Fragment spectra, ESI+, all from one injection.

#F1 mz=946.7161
236.236	32
252.271	26
264.268	107	C18H34N+
264.288	20
282.283	22
340.358	22
574.599	45
586.559	21
586.597	108	C40H76NO+
604.600	916	C40H78NO2+
622.577	30
622.607	115
766.654	63	C46H88NO7+
784.692	29
886.644	476
928.631	21
928.708	999	C52H98NO12+
946.718	909	precursor
ID: C52H100NO13+; most likely C52H99NO13 as [M+H]+. No structure assigned. Class: Sphingolipids. Confidence 0.97. Elutes at 464 s.

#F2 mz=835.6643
652.598	141
776.591	266	C44H84NNaO6P+
832.976	7
835.664	999	precursor
ID: [M+Na]+ of SM 42:2;O2, C47H93N2O6P. Confidence 0.95. Elutes at 467 s.

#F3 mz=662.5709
262.257	29
271.245	34
289.254	85	C20H33O+
337.273	130	C21H37O3+
339.290	741	C21H39O3+
363.290	427	C23H39O3+
365.305	102	C23H41O3+
553.503	25
626.590	57
627.532	999	C41H71O4+
644.597	157
645.547	635	C41H73O5+
660.470	23
662.571	990	precursor
ID: DG 18:1_20:3, C41H72O5, [M+NH4]+; diacylglycerol by its class-specific fragments. Elutes at 475 s.

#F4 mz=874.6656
184.074	166	C5H15NO4P+
185.076	11
787.646	7
815.690	30
816.672	301
871.878	7
874.666	999	precursor
ID: Lipid: PC O-44:7 (C52H92NO7P, [M+H]+). Only the total of carbons and double bonds is known. Elutes at 467 s.

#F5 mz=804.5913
184.075	30
322.346	11
335.329	11
335.350	8
385.273	369
420.323	175	C22H47NO4P+
494.351	8
508.281	25	C27H43NO6P+
663.573	98	C45H75O3+
746.594	35
786.568	13
804.589	999	precursor
ID: Composition C47H83NO7P+; not identified further. Class: Glycerophospholipids. Confidence 0.95. Elutes at 466 s.

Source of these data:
Species: Homo sapiens
Method: positive mode QTOF
Material: fasted plasma
Clinical group: bipolar disorder (type I)
Project: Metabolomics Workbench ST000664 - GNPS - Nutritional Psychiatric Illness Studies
